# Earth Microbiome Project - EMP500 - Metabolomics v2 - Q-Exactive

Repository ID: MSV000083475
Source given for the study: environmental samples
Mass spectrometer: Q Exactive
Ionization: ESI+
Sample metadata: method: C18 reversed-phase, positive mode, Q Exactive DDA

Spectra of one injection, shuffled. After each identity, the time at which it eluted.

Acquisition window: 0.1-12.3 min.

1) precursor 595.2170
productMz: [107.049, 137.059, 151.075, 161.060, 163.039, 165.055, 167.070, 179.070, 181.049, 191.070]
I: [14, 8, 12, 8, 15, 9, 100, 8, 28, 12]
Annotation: Peaks explained: 181.049 C9H9O4+, 167.070 C9H11O3+, 163.039 C9H7O3+. The ion is C32H35O11+. (p = 0.94). RT 4.6 min.

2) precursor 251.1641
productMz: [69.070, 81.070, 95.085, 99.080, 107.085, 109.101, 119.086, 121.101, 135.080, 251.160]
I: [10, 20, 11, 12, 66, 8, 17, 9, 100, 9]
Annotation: Main product ions: 135.080 C9H11O+, 107.085 C8H11+. Ion C15H23O3+, likely [M+H]+ of C15H22O3; structure open. (p = 0.82). RT 5.1 min.

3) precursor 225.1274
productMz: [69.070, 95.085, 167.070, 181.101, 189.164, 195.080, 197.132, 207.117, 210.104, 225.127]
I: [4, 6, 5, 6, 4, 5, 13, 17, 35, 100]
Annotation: Fragment formulas: 207.117 C16H15+, 197.132 C15H17+, 195.080 C14H11O+, 181.101 C14H13+, 95.085 C7H11+, 69.070 C5H9+. The ion is C16H17O+. (p = 0.99). RT 5.4 min.

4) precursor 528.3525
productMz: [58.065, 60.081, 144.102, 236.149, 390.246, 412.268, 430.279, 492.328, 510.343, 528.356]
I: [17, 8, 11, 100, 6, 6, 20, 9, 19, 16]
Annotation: Peaks explained: 510.343 C28H48NO7+, 430.279 C22H40NO7+, 236.149 C10H22NO5+, 58.065 C3H8N+. Ion C28H50NO8+, likely [M+H]+ of C28H49NO8; structure open. (p = 0.78). RT 4.6 min.

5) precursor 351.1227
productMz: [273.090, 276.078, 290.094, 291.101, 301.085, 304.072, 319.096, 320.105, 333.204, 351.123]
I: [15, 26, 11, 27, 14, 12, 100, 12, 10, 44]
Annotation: Assigned ions: 319.096 C20H15O4+, 291.101 C19H15O3+. The ion is C21H19O5+. (p = 1.00). RT 4.8 min.

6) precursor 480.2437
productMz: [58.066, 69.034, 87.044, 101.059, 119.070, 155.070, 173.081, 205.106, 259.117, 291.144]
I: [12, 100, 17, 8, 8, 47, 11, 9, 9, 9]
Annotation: Fragment formulas: 173.081 C8H13O4+, 155.070 C8H11O3+, 87.044 C4H7O2+, 69.034 C4H5O+. The ion is C21H38NO11+. Likely class: Carboxylic acids and derivatives. (p = 0.99). RT 4.9 min.

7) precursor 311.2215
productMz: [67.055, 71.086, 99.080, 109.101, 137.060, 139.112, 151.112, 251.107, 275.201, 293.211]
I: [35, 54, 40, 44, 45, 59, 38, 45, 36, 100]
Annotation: Assigned ions: 293.211 C18H29O3+, 139.112 C9H15O+, 71.086 C5H11+. The ion is C18H31O4+. (p = 1.00). RT 4.7 min.

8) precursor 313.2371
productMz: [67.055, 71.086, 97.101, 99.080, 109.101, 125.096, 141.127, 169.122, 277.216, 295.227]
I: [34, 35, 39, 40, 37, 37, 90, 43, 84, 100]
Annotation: Fragments: 295.227 C18H31O3+, 277.216 C18H29O2+, 125.096 C8H13O+, 109.101 C8H13+, 99.080 C6H11O+, 97.101 C7H13+. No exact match. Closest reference: FA 18:2;O3 ([M+H-H2O]+ 311.2217), shifted by +2.0157 (+H2). That gives C18H33O4+. The scaffold is a hypothesis. RT 4.8 min.

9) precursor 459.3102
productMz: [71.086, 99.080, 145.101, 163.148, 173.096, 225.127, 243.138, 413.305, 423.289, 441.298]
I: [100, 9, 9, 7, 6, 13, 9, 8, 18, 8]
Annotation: Peaks explained: 423.289 C28H39O3+, 225.127 C16H17O+, 71.086 C5H11+. The ion is C28H43O5+. (p = 0.99). RT 5.4 min.

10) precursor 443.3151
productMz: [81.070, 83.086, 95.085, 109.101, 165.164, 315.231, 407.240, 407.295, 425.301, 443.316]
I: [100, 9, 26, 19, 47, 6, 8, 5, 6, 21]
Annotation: Main product ions: 165.164 C12H21+, 81.070 C6H9+. The ion is C28H43O4+. (p = 1.00). RT 5.1 min.

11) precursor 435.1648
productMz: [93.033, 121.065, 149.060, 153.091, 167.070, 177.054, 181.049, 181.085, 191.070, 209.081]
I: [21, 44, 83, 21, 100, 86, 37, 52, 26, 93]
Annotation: Peaks explained: 209.081 C11H13O4+, 177.054 C10H9O3+, 167.070 C9H11O3+, 149.060 C9H9O2+. Ion C22H27O9+, likely [M+H]+ of C22H26O9; structure open. (p = 0.78). RT 4.6 min.

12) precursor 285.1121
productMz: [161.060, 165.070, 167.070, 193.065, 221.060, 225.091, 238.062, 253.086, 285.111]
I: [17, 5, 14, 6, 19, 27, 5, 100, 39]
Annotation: Assigned ions: 253.086 C16H13O3+, 225.091 C15H13O2+, 221.060 C15H9O2+, 161.060 C10H9O2+. The ion is C17H17O4+. (p = 1.00). RT 4.7 min.

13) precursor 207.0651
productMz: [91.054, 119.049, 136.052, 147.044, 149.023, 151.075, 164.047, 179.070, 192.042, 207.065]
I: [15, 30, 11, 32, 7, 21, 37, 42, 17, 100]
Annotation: Main product ions: 179.070 C10H11O3+, 151.075 C9H11O2+, 147.044 C9H7O2+, 119.049 C8H7O+. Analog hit: 3,4-Dimethoxycinnamic acid | COc1ccc(C=CC(=O)O)cc1OC | [M+H-H2O]+ | delta +15.9949 | +O. That gives C11H11O4+. The scaffold is a hypothesis. RT 5.3 min.

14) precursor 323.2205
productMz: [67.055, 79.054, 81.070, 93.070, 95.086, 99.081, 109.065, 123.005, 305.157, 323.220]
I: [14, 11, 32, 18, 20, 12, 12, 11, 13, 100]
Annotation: Peaks explained: 109.065 C7H9O+, 99.081 C6H11O+, 95.086 C7H11+, 93.070 C7H9+, 81.070 C6H9+, 67.055 C5H7+. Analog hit: FA 18:3;O2 | [M+H-H2O]+ | delta +30.0106 | +CH2O. Ion formula C19H31O4+. The scaffold is a hypothesis. RT 5.5 min.

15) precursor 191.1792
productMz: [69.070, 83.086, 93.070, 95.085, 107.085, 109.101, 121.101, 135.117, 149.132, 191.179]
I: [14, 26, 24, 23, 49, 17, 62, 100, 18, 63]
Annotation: Peaks explained: 135.117 C10H15+, 121.101 C9H13+, 107.085 C8H11+. The ion is C14H23+. (p = 1.00). RT 5.6 min.

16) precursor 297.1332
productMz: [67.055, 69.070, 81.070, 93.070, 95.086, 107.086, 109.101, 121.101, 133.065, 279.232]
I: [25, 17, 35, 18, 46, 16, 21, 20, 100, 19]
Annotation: Ion C15H21O6+, likely [M+H]+ of C15H20O6; structure open. (p = 0.88). RT 5.3 min.

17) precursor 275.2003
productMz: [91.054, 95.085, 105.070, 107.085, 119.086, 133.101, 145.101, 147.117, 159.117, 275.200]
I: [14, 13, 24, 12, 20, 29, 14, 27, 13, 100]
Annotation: Assigned ions: 147.117 C11H15+, 133.101 C10H13+. Lipid FA 18:4;O (C18H28O3, [M+H-H2O]+), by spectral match. The places of the oxygens and of any double bond are not determined. Class: fatty acid. RT 4.6 min.

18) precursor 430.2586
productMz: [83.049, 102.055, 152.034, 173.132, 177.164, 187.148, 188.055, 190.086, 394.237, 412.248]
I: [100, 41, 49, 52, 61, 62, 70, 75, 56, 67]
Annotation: Fragment formulas: 412.248 C25H34NO4+, 190.086 C11H12NO2+, 188.055 C7H10NO5+, 187.148 C14H19+, 177.164 C13H21+, 83.049 C5H7O+. The ion is C25H36NO5+. (p = 0.99). RT 5.4 min.

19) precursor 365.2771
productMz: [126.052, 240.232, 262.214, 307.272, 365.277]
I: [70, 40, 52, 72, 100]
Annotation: Fragment formulas: 307.272 C17H36N2NaO+, 262.214 C15H29NNaO+, 240.232 C15H30NO+, 126.052 C4H9NNaO2+. [M+Na]+ of C19H38N2O3: Lauramidopropyl betaine, CCCCCCCCCCCC(=O)NCCC[N+](C)(C)CC(=O)[O-], or an isomer much like it. Likely class: Carboxylic acids and derivatives. (p = 0.94). RT 5.0 min.
Chance of each structure for C19H38N2O3 [M+Na]+: Lauramidopropyl betaine, CCCCCCCCCCCC(=O)NCCC[N+](C)(C)CC(=O)[O-]: 94%; other: 6%

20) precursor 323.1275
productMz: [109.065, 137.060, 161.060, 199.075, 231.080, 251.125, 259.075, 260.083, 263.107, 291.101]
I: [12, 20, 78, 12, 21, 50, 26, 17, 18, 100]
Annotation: Assigned ions: 291.101 C19H15O3+, 161.060 C10H9O2+. The ion is C20H19O4+. (p = 1.00). RT 5.3 min.

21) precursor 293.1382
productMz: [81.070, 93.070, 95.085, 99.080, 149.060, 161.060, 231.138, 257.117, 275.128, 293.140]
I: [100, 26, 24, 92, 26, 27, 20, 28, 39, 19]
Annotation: Assigned ions: 99.080 C6H11O+, 81.070 C6H9+. Neutral formula C16H20O5 ([M+H]+); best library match Cladosporin, SMILES CC1CCCC(CC2Cc3cc(O)cc(O)c3C(=O)O2)O1. Compound class: Benzene and substituted derivatives. RT 4.9 min.

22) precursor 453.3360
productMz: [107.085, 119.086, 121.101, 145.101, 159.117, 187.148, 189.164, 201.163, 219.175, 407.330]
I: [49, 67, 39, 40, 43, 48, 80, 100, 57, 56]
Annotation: Main product ions: 201.163 C15H21+, 189.164 C14H21+. The ion is C30H45O3+. Likely class: Prenol lipids. (p = 1.00). RT 5.4 min.

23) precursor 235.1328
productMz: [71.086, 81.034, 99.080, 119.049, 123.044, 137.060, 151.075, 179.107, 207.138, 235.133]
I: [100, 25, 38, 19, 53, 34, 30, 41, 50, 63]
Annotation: Peaks explained: 207.138 C13H19O2+, 179.107 C11H15O2+, 123.044 C7H7O2+, 71.086 C5H11+. The ion is C14H19O3+. (p = 0.99). RT 5.0 min.

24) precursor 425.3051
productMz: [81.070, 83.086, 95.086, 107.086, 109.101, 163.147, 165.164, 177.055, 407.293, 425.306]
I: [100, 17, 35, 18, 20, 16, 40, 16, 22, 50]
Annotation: Main product ions: 165.164 C12H21+, 81.070 C6H9+. The ion is C28H41O3+. (p = 1.00). RT 5.1 min.

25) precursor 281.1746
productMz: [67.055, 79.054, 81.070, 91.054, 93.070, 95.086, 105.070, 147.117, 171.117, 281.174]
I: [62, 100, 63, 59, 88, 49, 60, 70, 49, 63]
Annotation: Fragments: 147.117 C11H15+, 93.070 C7H9+, 81.070 C6H9+, 79.054 C6H7+. Level 3: related to the [M+H]+ ion of 1,5,9-trihydroxy-5,7,7-trimethyl-4,5a,6,8,8a,9-hexahydro-1H-azuleno[5,6-c]furan-3-one, CC1(C)CC2C(O)C3=C(CC(C)(O)C2C1)C(=O)OC3O, with +CH2 -O (-1.9793 Da). Ion C16H25O4+, neutral C16H24O4. The scaffold is a hypothesis. RT 4.6 min.

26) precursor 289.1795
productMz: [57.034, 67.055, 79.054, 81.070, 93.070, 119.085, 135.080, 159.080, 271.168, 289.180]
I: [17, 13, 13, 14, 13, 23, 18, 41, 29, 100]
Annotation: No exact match. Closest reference: FA 18:2;O3 ([M+H-2H2O]+ 293.2111), shifted by -4.0313 (-H4). That gives C18H25O3+. The formula is firmer than the structure. RT 4.9 min.

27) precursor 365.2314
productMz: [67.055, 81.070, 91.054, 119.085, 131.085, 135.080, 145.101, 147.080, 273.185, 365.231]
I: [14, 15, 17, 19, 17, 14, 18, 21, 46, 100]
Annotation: Main product ions: 273.185 C18H25O2+, 147.080 C10H11O+, 145.101 C11H13+, 119.085 C9H11+. The ion is C21H33O5+. (p = 1.00). RT 4.6 min.

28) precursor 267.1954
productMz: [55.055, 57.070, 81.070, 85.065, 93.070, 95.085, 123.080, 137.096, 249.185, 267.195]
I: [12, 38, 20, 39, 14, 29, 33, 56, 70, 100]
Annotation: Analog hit: FA 18:3;O | [M+H]+ | delta -28.0313 | -C2H4. So [M+H]+ of C16H26O3. The formula is firmer than the structure. RT 4.8 min.

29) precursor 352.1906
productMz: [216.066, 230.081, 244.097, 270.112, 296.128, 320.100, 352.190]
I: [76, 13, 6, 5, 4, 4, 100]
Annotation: Fragment formulas: 230.081 C13H12NO3+, 216.066 C12H10NO3+. The ion is C22H26NO3+. (p = 0.99). RT 5.2 min.

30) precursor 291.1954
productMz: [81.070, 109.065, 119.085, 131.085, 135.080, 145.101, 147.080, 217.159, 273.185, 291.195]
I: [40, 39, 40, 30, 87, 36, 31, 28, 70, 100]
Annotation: Main product ions: 273.185 C18H25O2+, 145.101 C11H13+, 135.080 C9H11O+, 119.085 C9H11+, 109.065 C7H9O+, 81.070 C6H9+. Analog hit: FA 18:2;O3 | [M+H-2H2O]+ | delta -2.0157 | -H2. That gives C18H27O3+. The link is tentative. RT 4.9 min.

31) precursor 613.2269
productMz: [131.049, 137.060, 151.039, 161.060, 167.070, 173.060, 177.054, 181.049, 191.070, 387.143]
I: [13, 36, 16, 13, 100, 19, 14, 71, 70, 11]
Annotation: Main product ions: 181.049 C9H9O4+, 167.070 C9H11O3+. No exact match. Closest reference: HDPP-syringaresinol, COc1cc(C(=O)C(CO)Oc2c(OC)cc(C3OCC4C(c5cc(OC)c(O)c(OC)c5)OCC34)cc2OC)cc(OC)c1O ([M+H]+ 643.2385), shifted by -30.0106 (-CH2O). Likely C32H36O12, observed as [M+H]+. The link is tentative. RT 4.6 min.

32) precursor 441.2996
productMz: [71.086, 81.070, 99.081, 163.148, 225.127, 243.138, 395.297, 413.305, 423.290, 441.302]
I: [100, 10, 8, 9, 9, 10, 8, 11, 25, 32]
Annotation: Peaks explained: 423.290 C28H39O3+, 71.086 C5H11+. The ion is C28H41O4+. (p = 0.91). RT 5.4 min.
